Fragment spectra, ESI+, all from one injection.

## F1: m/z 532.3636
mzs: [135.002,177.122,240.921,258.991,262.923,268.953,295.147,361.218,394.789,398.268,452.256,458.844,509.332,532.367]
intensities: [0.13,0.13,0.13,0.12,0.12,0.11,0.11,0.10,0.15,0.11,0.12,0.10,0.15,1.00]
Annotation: Unknown. RT 8.8 min.

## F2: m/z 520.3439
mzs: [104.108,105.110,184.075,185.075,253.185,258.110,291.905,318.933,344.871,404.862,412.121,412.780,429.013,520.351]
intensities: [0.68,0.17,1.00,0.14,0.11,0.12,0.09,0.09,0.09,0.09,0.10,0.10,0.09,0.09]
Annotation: Fragments are those of a lysophosphatidylcholine. Mass fits LPC 18:2, C26H50NO7P, as [M+H]+. RT 6.1 min.
Peak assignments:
  104.108 C5H14NO+
  184.075 C5H15NO4P+

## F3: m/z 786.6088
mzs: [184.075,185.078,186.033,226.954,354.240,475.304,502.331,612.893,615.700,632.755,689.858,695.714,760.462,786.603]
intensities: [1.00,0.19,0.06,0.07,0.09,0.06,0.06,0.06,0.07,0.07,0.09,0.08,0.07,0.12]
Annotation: PC 36:2, C44H84NO8P, [M+H]+; phosphatidylcholine by its class-specific fragments. Sum composition; the individual chains are not resolved. RT 7.5 min.
Peak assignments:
  184.075 C5H15NO4P+
  186.033 C7H9NO3P+
  502.331 C26H49NO6P+
  786.603 C44H85NO8P+ (precursor)

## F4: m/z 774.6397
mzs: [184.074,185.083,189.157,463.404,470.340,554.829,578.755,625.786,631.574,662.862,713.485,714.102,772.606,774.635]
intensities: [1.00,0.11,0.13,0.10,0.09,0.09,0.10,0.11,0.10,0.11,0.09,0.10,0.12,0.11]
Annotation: Lipid: PC O-36:1 (C44H88NO7P, [M+H]+). RT 7.8 min.
Peak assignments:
  184.074 C5H15NO4P+
  185.083 C9H13O4+
  774.635 C44H89NO7P+ (precursor)

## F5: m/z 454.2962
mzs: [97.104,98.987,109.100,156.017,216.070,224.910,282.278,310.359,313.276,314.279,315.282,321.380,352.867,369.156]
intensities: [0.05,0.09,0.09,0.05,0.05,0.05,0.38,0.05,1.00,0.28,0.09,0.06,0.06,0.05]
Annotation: [M+H]+ of LPE 16:0, C21H44NO7P (rule-based lipid annotation). Branching and the place of the chain on the backbone are not determined. RT 6.2 min.
Peak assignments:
  313.276 C19H37O3+

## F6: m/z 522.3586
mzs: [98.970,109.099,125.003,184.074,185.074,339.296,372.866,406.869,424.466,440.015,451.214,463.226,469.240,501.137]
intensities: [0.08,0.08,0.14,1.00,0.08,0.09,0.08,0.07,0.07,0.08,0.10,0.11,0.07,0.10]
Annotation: Ion formula C26H53NO7P+; adduct and structure open. Likely class: Glycerophospholipids. RT 6.4 min.
Peak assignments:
  184.074 C5H15NO4P+

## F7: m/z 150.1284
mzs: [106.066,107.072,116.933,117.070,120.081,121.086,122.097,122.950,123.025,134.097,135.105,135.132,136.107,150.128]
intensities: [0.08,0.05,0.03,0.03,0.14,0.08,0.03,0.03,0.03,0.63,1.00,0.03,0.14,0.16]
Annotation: Ion formula C10H16N+; adduct and structure open. Likely class: Pyridines and derivatives. RT 5.7 min.
Peak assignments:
  106.066 C7H8N+ loss of C3H8
  120.081 C8H10N+ loss of C2H6
  134.097 C9H12N+ loss of CH4
  135.105 C9H13N+•
  150.128 C10H16N+ (precursor)

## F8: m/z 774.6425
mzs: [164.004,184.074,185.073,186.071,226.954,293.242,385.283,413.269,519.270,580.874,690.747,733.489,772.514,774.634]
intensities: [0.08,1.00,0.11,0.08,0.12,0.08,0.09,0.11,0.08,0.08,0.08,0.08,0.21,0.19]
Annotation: ether phosphatidylcholine; PC O-36:1; C44H88NO7P; [M+H]+. RT 8.5 min.
Peak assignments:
  184.074 C5H15NO4P+
  774.634 C44H89NO7P+ (precursor)

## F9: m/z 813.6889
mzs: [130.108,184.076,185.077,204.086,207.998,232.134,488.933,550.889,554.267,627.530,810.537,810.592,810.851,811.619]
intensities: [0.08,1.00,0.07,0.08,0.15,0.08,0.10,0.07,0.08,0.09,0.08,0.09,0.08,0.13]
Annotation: SM 42:2;O2, C47H93N2O6P, [M+H]+; sphingomyelin by its class-specific fragments. Sum composition; the individual chains are not resolved. RT 8.1 min.
Peak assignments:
  232.134 C14H18NO2+

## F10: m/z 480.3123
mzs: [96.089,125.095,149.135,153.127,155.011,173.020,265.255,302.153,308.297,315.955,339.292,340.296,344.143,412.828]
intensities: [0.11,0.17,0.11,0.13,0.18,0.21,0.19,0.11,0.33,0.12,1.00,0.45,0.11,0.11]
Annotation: [M+H]+ of LPE 18:1, C23H46NO7P (rule-based lipid annotation). Double-bond position and branching are not determined. RT 6.3 min.
Peak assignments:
  155.011 C3H8O5P+
  265.255 C18H33O+
  308.297 C20H38NO+
  339.292 C21H39O3+

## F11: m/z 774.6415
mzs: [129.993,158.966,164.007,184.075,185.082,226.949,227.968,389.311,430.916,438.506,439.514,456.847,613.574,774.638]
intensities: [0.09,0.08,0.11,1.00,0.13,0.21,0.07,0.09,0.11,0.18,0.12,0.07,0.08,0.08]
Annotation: Lipid: PC O-36:1 (C44H88NO7P, [M+H]+). RT 9.2 min.
Peak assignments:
  185.082 C9H13O4+
  438.506 C30H64N+
  613.574 C38H78O3P+
  774.638 C44H89NO7P+ (precursor)

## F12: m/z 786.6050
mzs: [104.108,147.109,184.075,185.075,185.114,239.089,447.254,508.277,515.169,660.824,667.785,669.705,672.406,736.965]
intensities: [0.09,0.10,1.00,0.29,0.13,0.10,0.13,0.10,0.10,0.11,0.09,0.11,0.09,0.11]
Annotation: PC 36:2, C44H84NO8P, [M+H]+; phosphatidylcholine by its class-specific fragments. RT 7.4 min.
Peak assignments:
  104.108 C5H14NO+
  184.075 C5H15NO4P+
  447.254 C22H40O7P+

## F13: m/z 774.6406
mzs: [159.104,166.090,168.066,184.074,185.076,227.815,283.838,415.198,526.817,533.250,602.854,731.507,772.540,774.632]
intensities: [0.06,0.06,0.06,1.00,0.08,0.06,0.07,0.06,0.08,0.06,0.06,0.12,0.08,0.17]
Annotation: ether phosphatidylcholine; PC O-36:1; C44H88NO7P; [M+H]+. RT 8.5 min.
Peak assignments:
  168.066 C8H10NO3+
  184.074 C5H15NO4P+
  774.632 C44H89NO7P+ (precursor)

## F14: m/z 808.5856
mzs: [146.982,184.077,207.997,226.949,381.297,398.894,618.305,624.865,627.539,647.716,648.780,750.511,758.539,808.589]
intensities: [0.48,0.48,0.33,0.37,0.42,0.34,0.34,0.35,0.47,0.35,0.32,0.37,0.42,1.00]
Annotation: No confident match or formula. RT 8.7 min.

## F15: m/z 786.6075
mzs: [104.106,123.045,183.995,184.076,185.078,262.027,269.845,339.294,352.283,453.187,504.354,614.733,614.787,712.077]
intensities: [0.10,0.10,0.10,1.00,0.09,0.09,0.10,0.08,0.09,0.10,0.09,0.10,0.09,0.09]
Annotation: Fragments are those of a phosphatidylcholine. Mass fits PC 36:2, C44H84NO8P, as [M+H]+. RT 7.5 min.
Peak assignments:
  123.045 C7H7O2+
  184.076 C12H10NO+

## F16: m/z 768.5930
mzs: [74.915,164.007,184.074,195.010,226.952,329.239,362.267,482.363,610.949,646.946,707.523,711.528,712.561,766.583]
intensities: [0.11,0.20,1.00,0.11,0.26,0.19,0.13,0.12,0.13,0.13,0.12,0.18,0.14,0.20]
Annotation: ether phosphatidylcholine; PC O-36:4; C44H82NO7P; [M+H]+. Only the total of carbons and double bonds is known. RT 8.9 min.
Peak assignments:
  184.074 C5H15NO4P+
  195.010 C8H6NO3P+•
  482.363 C24H53NO6P+

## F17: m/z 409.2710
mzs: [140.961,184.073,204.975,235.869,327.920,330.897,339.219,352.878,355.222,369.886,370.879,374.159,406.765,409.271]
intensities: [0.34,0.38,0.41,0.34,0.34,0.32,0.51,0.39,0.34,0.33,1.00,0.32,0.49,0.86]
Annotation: No confident match or formula. RT 7.0 min.

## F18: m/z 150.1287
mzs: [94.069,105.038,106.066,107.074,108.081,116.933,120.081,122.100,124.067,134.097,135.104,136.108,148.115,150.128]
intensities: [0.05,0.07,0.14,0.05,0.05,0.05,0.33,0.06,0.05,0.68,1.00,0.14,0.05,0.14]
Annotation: Ion formula C10H16N+; adduct and structure open. Likely class: Pyridines and derivatives. RT 5.7 min.
Peak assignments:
  106.066 C7H8N+ loss of C3H8
  108.081 C7H10N+ loss of C3H6
  120.081 C8H10N+ loss of C2H6
  134.097 C9H12N+ loss of CH4
  135.104 C9H13N+•
  150.128 C10H16N+ (precursor)

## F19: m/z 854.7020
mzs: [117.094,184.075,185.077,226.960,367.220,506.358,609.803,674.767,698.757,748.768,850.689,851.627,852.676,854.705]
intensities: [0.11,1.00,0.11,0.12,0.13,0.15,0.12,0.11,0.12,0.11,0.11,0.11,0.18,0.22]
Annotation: [M+H]+ of PC O-42:3, C50H96NO7P (rule-based lipid annotation). Only the total of carbons and double bonds is known. RT 8.6 min.
Peak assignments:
  698.757 C49H96N+
  854.705 C50H97NO7P+ (precursor)

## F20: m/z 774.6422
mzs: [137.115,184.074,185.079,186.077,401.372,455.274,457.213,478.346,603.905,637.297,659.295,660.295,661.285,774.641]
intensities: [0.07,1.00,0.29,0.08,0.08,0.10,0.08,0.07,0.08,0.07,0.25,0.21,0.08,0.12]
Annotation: Lipid: PC O-36:1 (C44H88NO7P, [M+H]+). Sum composition; the individual chains are not resolved. RT 8.0 min.
Peak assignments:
  184.074 C5H15NO4P+
  774.641 C44H89NO7P+ (precursor)

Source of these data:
Organism or sample type: Homo sapiens
MS platform: maXis
Preparation in this study: Mucus samples analysed by UPLC-MS/MS on a maXis QTOF instrument.
Sample metadata: material: sinus mucus
Dataset: CF sinusitis samples
